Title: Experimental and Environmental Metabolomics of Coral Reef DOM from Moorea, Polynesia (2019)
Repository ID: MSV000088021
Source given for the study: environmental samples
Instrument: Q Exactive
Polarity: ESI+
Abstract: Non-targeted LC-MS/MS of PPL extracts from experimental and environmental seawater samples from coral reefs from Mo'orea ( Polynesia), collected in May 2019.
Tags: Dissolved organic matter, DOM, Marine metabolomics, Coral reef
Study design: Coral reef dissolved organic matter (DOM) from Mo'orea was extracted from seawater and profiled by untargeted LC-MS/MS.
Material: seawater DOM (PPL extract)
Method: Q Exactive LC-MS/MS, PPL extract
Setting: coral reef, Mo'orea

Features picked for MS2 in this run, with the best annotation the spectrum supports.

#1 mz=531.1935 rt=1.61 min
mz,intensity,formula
84.0447,88,C4H6NO+
102.0552,34,C4H8NO2+
122.0602,29,C7H8NO+
130.0502,93,C5H8NO3+
144.0658,100,C6H10NO3+
147.0766,34,C5H11N2O3+
150.0552,61,C8H8NO2+
161.0922,19,C6H13N2O3+
168.0658,97,C8H10NO3+
182.0815,65,C9H12NO3+
195.0770,30,C9H11N2O3+
196.0606,56,C9H10NO4+
210.0763,23,C10H12NO4+
213.0871,59,C9H13N2O4+
227.1033,25,C10H15N2O4+
241.0824,62,C10H13N2O5+
255.0978,33,C11H15N2O5+
259.0930,51,C10H15N2O6+
273.1089,32,C11H17N2O6+
453.1616,19,C19H25N4O9+ loss of C2H6O3
471.1732,21,C19H27N4O10+ loss of C2H4O2
485.1884,36,C20H29N4O10+ loss of CH2O2
Annotation: Likely formula C21H30N4O12 ([M+H]+, ion C21H31N4O12+). Likely class: Carboxylic acids and derivatives. Estimated probability 0.91.

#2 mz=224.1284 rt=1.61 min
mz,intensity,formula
87.0442,1,C4H7O2+ loss of C8H11NO
92.0496,2,C6H6N+ loss of C6H12O3
97.0524,1,
103.0392,2,C4H7O3+ loss of C8H11N
104.0425,1,
120.0810,1,C8H10N+ loss of C4H8O3
127.0392,2,C6H7O3+ loss of C6H11N
136.0760,1,C8H10NO+ loss of C4H8O2
148.0757,4,C9H10NO+ loss of C3H8O2
157.0502,1,
164.0709,1,C9H10NO2+ loss of C3H8O
164.1068,2,C10H14NO+ loss of C2H4O2
178.0859,2,C10H12NO2+ loss of C2H6O
178.1230,1,C11H16NO+ loss of CH2O2
179.0341,12,
180.1020,12,C10H14NO2+ loss of C2H4O
188.1074,1,C12H14NO+ loss of 2 H2O
192.0666,2,
206.0813,6,
206.1174,4,C12H16NO2+ loss of H2O
206.1541,1,
224.1286,100,C12H18NO3+ (precursor)
Annotation: The ion is C12H18NO3+. Estimated probability 0.93.

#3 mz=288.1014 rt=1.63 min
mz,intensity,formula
95.0606,16,C5H7N2+ loss of C6H11NO4S
96.0683,74,
111.0554,9,C5H7N2O+ loss of C6H11NO3S
122.0714,5,C6H8N3+ loss of C5H10O4S
126.0917,5,C7H12NO+ loss of C4H6N2O3S
135.0550,6,C7H7N2O+ loss of C4H11NO3S
141.0481,19,C6H9N2S+ loss of C5H9NO4
151.0324,6,C7H7N2S+ loss of C4H11NO4
165.0906,7,C10H13O2+ loss of CH5N3O2S
166.0739,100,C8H10N2O2+•
166.0975,4,C8H12N3O+ loss of C3H6O3S
168.0586,6,C7H10N3S+ loss of C4H8O4
182.0928,40,C8H12N3O2+ loss of C3H6O2S
186.0695,13,C7H12N3OS+ loss of C4H6O3
192.0771,6,C9H10N3O2+ loss of C2H8O2S
224.1040,11,C10H14N3O3+ loss of CH4OS
225.1102,7,
228.0809,18,C9H14N3O2S+ loss of C2H4O2
246.0911,93,C9H16N3O3S+ loss of C2H2O
256.0755,6,C10H14N3O3S+ loss of CH4O
270.0941,5,
288.1006,19,C11H18N3O4S+ (precursor)
Annotation: Likely formula C11H17N3O4S ([M+H]+, ion C11H18N3O4S+). Likely class: Carboxylic acids and derivatives. Estimated probability 0.88.

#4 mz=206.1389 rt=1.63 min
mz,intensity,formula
76.0760,100,C3H10NO+ loss of C6H10O3
85.0650,8,C5H9O+ loss of C4H11NO3
86.0602,12,C4H8NO+ loss of C5H12O3
95.0493,7,C6H7O+ loss of C3H13NO3
96.0444,6,C5H6NO+ loss of C4H14O3
100.0393,7,C4H6NO2+ loss of C5H14O2
102.0551,29,C4H8NO2+ loss of C5H12O2
114.0552,11,
116.0707,21,C5H10NO2+ loss of C4H10O2
128.0708,31,C6H10NO2+ loss of C3H10O2
132.0658,23,C5H10NO3+ loss of C4H10O
142.0503,11,
146.0814,38,C6H12NO3+ loss of C3H8O
156.0658,18,
170.1178,22,C9H16NO2+ loss of 2 H2O
171.0660,6,
174.0766,7,
188.0499,9,
188.0919,10,
188.1079,9,
188.1283,40,C9H18NO3+ loss of H2O
206.1381,70,C9H20NO4+ (precursor)
Annotation: Likely formula C9H19NO4 ([M+H]+, ion C9H20NO4+). Estimated probability 0.98.

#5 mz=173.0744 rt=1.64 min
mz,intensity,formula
100.0757,1,
113.0601,1,
117.0118,17,C3H5N2OS+ loss of C4H8
145.0432,62,C5H9N2OS+ loss of C2H4
173.0746,100,C7H13N2OS+ (precursor)
Annotation: Likely formula C7H12N2OS ([M+H]+, ion C7H13N2OS+). Estimated probability 0.95.

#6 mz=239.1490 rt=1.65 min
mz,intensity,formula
75.0444,21,C3H7O2+ loss of C7H16O4
83.0130,13,C4H3O2+ loss of C6H20O4
89.0598,6,C4H9O2+ loss of C6H14O4
101.0235,12,C4H5O3+ loss of C6H18O3
115.0391,100,C5H7O3+ loss of C5H16O3
117.0547,1,
129.0547,12,C6H9O3+ loss of C4H14O3
133.0860,2,
175.0603,6,
Annotation: Likely formula C10H22O6 ([M+H]+, ion C10H23O6+). Likely class: Organooxygen compounds. Estimated probability 0.97.

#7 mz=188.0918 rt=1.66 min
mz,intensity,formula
82.0290,3,
84.0446,3,
86.0602,18,C4H8NO+ loss of C4H6O3
96.0445,13,C5H6NO+ loss of C3H8O3
98.0602,3,
101.0601,2,
111.0441,4,
112.0758,3,
114.0551,46,C5H8NO2+ loss of C3H6O2
124.0757,2,
126.0549,2,
128.0708,100,C6H10NO2+ loss of C2H4O2
129.0549,4,
142.0502,4,
142.0864,6,C7H12NO2+ loss of CH2O2
146.0814,81,C6H12NO3+ loss of C2H2O
156.0657,38,C7H10NO3+ loss of CH4O
160.0548,6,
162.0708,5,
170.0813,11,C8H12NO3+ loss of H2O
178.0656,22,
188.0925,16,C8H14NO4+ (precursor)
Annotation: The ion is C8H14NO4+. Likely class: Organooxygen compounds. Estimated probability 1.00.

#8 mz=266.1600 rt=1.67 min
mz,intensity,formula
88.0758,100,C4H10NO+ loss of C7H14O5
100.0758,1,
114.0915,3,
117.0547,3,
132.1020,3,
202.0867,1,
204.1023,1,
206.1186,1,
216.1238,1,
220.0978,2,
220.1343,1,
248.0915,6,
248.1282,4,
248.1497,6,C11H22NO5+ loss of H2O
266.1589,40,C11H24NO6+ (precursor)
Annotation: Ion formula probably C11H24NO6+. Estimated probability 0.80.

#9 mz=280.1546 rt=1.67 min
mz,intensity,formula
88.0758,1,
100.0758,18,C5H10NO+ loss of C10H12O3
102.0551,58,C4H8NO2+ loss of C11H14O2
116.0708,8,C5H10NO2+ loss of C10H12O2
117.0547,4,C5H9O3+ loss of C10H13NO
129.0184,1,
134.0962,1,
146.0811,3,C6H12NO3+ loss of C9H10O
192.1016,2,
206.1181,1,
216.1025,2,
220.0968,1,
220.1338,2,
234.1333,25,
235.1439,1,
244.0970,1,
248.0919,2,
262.1051,5,
262.1447,3,C15H20NO3+ loss of H2O
262.1816,2,
263.0995,2,
280.1546,100,C15H22NO4+ (precursor)
Annotation: The ion is C15H22NO4+. Estimated probability 0.97.

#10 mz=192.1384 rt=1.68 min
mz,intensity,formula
91.0543,2,
100.0758,5,C5H10NO+ loss of C7H8
109.0650,2,
119.0493,85,C8H7O+ loss of C4H11N
129.0545,1,
174.1274,1,
192.1384,100,C12H18NO+ (precursor)
Annotation: The ion is C12H18NO+. Likely class: Benzene and substituted derivatives. Estimated probability 1.00.

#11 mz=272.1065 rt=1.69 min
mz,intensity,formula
87.0442,11,C4H7O2+ loss of C7H11N3OS
100.0759,3,C5H10NO+ loss of C6H8N2O2S
109.0762,19,C6H9N2+ loss of C5H9NO3S
122.0714,5,C6H8N3+ loss of C5H10O3S
123.0793,3,
127.0324,4,C5H7N2S+ loss of C6H11NO3
129.0482,6,C5H9N2S+ loss of C6H9NO3
131.0707,3,C6H11O3+ loss of C5H7N3S
141.0479,8,C6H9N2S+ loss of C5H9NO3
142.0561,11,
170.0749,16,C7H12N3S+ loss of C4H6O3
181.0431,13,C8H9N2OS+ loss of C3H9NO2
182.0927,16,C8H12N3O2+ loss of C3H6OS
192.0774,6,C9H10N3O2+ loss of C2H8OS
212.0853,14,C9H14N3OS+ loss of C2H4O2
213.0694,29,C9H13N2O2S+ loss of C2H5NO
219.1231,2,
224.1029,4,C10H14N3O3+ loss of CH4S
230.0961,45,C9H16N3O2S+ loss of C2H2O
240.0807,7,C10H14N3O2S+ loss of CH4O
254.1007,4,
272.1070,100,C11H18N3O3S+ (precursor)
Annotation: Likely formula C11H17N3O3S ([M+H]+, ion C11H18N3O3S+). Likely class: Carboxylic acids and derivatives. Estimated probability 0.98.
Chance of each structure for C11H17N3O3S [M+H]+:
- COC(=O)C(Cc1c(SC)ncn1C)NC(C)=O (in silico) 0.11
- something else 0.89

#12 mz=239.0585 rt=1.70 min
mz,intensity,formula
75.0444,22,C3H7O2+ loss of C5H8O4S
83.0130,12,C4H3O2+ loss of C4H12O4S
89.0598,7,C4H9O2+ loss of C4H6O4S
101.0235,12,C4H5O3+ loss of C4H10O3S
115.0391,100,C5H7O3+ loss of C3H8O3S
117.0547,1,
129.0547,12,C6H9O3+ loss of C2H6O3S
133.0861,3,
175.0604,6,C7H11O5+ loss of CH4OS
Annotation: Ion formula probably C8H15O6S+. Estimated probability 0.69.
